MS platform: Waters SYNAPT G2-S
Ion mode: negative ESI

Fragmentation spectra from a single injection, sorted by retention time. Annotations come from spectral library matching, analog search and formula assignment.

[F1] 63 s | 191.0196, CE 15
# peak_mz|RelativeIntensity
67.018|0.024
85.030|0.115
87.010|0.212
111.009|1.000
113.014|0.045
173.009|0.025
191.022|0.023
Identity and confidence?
The ion is C6H7O7-. Class: Carboxylic acids and derivatives.

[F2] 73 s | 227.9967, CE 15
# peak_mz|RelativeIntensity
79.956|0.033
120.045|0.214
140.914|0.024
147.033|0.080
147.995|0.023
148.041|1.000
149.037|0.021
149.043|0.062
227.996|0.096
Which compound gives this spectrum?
Ion C8H6NO5S-, likely [M-H]- of C8H7NO5S; structure open.
Candidates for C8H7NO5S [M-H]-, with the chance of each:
(2-oxo-1,3-dihydroindol-5-yl) hydrogen sulfate, O=C1Cc2cc(OS(=O)(=O)O)ccc2N1 (0.22)
(5-hydroxy-1H-indol-6-yl) hydrogen sulfate, O=S(=O)(O)Oc1cc2[nH]ccc2cc1O (0.07)
O=C1Cc2ccc(OS(=O)(=O)O)cc2N1 (in silico) (0.04)
none of these (0.67)

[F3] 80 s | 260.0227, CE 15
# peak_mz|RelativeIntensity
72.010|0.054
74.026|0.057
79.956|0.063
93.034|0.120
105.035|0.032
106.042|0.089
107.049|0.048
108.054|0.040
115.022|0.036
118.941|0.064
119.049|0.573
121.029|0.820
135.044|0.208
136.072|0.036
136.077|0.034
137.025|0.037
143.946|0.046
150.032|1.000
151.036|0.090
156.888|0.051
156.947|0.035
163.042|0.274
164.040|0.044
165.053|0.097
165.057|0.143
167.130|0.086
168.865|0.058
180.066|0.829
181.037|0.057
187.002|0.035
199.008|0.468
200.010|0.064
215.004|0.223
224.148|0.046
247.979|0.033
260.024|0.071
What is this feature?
The ion is C9H10NO6S-. Class: Carboxylic acids and derivatives.

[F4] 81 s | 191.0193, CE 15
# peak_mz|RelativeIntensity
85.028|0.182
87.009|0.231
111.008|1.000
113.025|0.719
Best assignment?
Fragment formulas: 113.025 C5H5O3-, 111.008 C5H3O3-, 87.009 C3H3O3-. Ion C6H7O7-, likely [M-H]- of C6H8O7; structure open.
Candidates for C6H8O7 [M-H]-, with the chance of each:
Citric acid, O=C(O)CC(O)(CC(=O)O)C(=O)O (0.32)
2-(dioxiran-3-ylmethyl)-2-hydroxybutanedioic acid, O=C(O)CC(O)(CC1OO1)C(=O)O (0.11)
2-(1-hydroperoxyethenyl)-2-hydroxybutanedioic acid, C=C(OO)C(O)(CC(=O)O)C(=O)O (0.05)
none of these (0.52)

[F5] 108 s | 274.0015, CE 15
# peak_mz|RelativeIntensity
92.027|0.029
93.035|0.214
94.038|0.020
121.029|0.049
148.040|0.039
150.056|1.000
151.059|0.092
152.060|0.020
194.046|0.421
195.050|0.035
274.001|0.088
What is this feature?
[M-H]- of 4-Hydroxyhippuric acid sulfate (C9H9NO7S); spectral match. O=C(O)CNC(=O)c1cccc(OS(=O)(=O)O)c1 Isomers are not excluded.

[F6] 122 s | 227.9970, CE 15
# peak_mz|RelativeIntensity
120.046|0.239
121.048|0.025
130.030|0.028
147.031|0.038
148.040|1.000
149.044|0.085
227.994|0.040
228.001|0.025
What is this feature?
Ion C8H6NO5S-, likely [M-H]- of C8H7NO5S; structure open.
Candidates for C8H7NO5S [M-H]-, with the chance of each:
(2-oxo-1,3-dihydroindol-5-yl) hydrogen sulfate, O=C1Cc2cc(OS(=O)(=O)O)ccc2N1 (0.22)
(5-hydroxy-1H-indol-6-yl) hydrogen sulfate, O=S(=O)(O)Oc1cc2[nH]ccc2cc1O (0.07)
O=C1Cc2ccc(OS(=O)(=O)O)cc2N1 (in silico) (0.04)
none of these (0.67)

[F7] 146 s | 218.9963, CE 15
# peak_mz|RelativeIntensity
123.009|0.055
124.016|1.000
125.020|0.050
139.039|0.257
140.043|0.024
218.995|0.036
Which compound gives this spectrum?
Ion C7H7O6S-, likely [M-H]- of C7H8O6S; structure open. Class: Organic sulfuric acids and derivatives.
Candidates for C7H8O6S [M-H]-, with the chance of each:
Methylpyrogallol sulfate 1, COc1cccc(O)c1OS(=O)(=O)O (0.09)
Methylpyrogallol sulfate 2, COc1cccc(OS(=O)(=O)O)c1O (0.07)
2-methylpyrogallol sulfate, COc1c(O)cccc1OS(=O)(=O)O (0.04)
none of these (0.80)

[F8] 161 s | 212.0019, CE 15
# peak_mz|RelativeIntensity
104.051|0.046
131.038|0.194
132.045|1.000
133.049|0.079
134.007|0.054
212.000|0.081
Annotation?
Fragments: 134.007 C7H4NS-, 132.045 C8H6NO-, 104.051 C7H6N-. The ion is C8H6NO4S-.

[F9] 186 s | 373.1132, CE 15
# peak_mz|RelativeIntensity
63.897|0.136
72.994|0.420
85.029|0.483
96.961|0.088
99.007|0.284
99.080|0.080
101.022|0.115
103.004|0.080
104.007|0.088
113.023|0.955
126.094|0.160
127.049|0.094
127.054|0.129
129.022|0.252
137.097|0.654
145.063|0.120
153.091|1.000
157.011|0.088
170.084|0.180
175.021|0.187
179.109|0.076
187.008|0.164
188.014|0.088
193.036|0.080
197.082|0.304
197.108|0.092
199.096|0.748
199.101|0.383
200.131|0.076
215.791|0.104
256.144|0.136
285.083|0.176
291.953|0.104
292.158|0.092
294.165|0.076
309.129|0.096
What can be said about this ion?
The ion is C16H21O10-.

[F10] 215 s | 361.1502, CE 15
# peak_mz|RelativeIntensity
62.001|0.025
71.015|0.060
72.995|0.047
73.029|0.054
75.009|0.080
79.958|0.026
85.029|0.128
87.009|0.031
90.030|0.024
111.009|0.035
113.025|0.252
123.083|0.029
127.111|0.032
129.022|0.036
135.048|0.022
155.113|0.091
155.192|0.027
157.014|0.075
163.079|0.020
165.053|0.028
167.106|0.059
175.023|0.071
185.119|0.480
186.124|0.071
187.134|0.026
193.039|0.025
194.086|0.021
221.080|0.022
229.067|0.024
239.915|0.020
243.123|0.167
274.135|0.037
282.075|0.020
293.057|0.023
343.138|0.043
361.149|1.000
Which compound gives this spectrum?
Fragments: 243.123 C12H19O5-, 185.119 C10H17O3-, 113.025 C5H5O3-. Ion C16H25O9-, likely [M-H]- of C16H26O9; structure open.

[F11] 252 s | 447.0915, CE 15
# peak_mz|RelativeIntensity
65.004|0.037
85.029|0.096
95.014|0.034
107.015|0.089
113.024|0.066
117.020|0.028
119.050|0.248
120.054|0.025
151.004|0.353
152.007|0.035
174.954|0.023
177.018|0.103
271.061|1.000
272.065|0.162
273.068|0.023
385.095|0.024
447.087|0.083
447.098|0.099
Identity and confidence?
Level 3: related to the [M-H]- ion of naringenin-7-O-glucoside, O=C1CC(c2ccc(O)cc2)Oc2cc(OC3OC(CO)C(O)C(O)C3O)cc(O)c21, with +O -H2 (+13.9793 Da). (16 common, 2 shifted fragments) So [M-H]- of C21H20O11. The formula is firmer than the structure.

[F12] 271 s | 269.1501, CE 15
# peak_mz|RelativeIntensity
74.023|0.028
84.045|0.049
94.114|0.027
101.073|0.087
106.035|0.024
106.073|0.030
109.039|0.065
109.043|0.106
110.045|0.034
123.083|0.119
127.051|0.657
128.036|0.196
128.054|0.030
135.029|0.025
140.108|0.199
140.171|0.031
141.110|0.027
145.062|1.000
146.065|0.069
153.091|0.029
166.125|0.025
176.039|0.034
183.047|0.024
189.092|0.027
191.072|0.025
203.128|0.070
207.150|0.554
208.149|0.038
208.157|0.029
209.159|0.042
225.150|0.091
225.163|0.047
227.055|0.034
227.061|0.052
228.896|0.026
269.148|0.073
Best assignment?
Peaks explained: 207.150 C12H19N2O-, 145.062 C5H9N2O3-, 127.051 C5H7N2O2-. Ion C13H21N2O4-, likely [M-H]- of C13H22N2O4; structure open. Class: Carboxylic acids and derivatives.

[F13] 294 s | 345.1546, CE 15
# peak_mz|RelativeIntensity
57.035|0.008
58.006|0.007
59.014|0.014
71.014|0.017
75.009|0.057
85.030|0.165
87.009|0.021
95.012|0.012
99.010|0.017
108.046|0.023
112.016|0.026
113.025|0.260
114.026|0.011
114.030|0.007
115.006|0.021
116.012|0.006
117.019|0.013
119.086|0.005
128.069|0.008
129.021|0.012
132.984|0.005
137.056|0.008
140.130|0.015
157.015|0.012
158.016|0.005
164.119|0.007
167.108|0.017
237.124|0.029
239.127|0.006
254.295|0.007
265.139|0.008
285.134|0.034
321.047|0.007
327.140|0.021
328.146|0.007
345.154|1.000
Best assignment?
Assigned ions: 285.134 C14H21O6-, 113.025 C5H5O3-, 99.010 C4H3O3-, 87.009 C3H3O3-, 85.030 C4H5O2-, 75.009 C2H3O3-. The ion is C16H25O8-.

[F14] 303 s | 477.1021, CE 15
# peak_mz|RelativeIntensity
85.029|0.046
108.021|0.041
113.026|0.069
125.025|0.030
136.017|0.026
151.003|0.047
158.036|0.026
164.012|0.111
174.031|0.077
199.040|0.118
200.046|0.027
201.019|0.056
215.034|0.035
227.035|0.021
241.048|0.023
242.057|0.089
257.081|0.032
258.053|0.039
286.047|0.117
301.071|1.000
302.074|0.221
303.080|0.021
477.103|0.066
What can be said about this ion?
Ion C22H21O12-, likely [M-H]- of C22H22O12; structure open. Class: Flavonoids.
Candidates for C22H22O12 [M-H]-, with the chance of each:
Hesperetin 7-O-glucuronide, COc1ccc(C2CC(=O)c3c(O)cc(OC4OC(C(=O)O)C(O)C(O)C4O)cc3O2)cc1O (0.10)
none of these (0.90)

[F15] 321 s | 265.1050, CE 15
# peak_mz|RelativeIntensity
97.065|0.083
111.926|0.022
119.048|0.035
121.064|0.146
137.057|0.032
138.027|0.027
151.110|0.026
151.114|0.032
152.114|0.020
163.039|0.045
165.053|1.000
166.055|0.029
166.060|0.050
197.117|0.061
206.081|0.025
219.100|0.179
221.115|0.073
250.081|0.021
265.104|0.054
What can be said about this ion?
The ion is C12H18NaO5-. Another ion of the same compound would help confirm this.

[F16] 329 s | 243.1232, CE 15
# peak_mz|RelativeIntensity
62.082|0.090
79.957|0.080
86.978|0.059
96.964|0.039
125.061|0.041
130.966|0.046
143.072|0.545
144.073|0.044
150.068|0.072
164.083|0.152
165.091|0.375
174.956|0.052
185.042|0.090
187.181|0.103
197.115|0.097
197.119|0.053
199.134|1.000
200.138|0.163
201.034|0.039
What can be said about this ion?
Assigned ions: 199.134 C11H19O3-, 197.119 C11H17O3-, 165.091 C10H13O2-, 143.072 C7H11O3-. The ion is C12H19O5-.

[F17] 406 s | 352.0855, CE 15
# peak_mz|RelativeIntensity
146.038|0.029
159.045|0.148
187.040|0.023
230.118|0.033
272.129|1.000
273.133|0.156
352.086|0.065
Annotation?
Main product ions: 272.129 C16H18NO3-, 159.045 C10H7O2-. Ion C16H18NO6S-, likely [M-H]- of C16H19NO6S; structure open.

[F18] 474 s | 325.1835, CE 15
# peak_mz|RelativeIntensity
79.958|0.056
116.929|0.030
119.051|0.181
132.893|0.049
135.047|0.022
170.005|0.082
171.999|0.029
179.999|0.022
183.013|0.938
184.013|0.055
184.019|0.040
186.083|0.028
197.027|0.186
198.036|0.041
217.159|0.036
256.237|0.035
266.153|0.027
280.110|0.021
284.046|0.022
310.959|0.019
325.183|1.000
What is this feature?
Ion C18H29O3S-, likely [M-H]- of C18H30O3S; structure open. Class: Benzene and substituted derivatives.
Candidates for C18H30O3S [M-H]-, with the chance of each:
4-dodecan-6-ylbenzenesulfonic acid, CCCCCCC(CCCCC)c1ccc(S(=O)(=O)O)cc1 (0.24)
4-dodecan-3-ylbenzenesulfonic acid, CCCCCCCCCC(CC)c1ccc(S(=O)(=O)O)cc1 (0.13)
4-dodecan-5-ylbenzenesulfonic acid, CCCCCCCC(CCCC)c1ccc(S(=O)(=O)O)cc1 (0.11)
Dodecylbenzenesulfonic acid, CCCCCCCCCCCCc1ccc(S(=O)(=O)O)cc1 (0.05)
4-dodecan-4-ylbenzenesulfonic acid, CCCCCCCCC(CCC)c1ccc(S(=O)(=O)O)cc1 (0.04)
none of these (0.43)
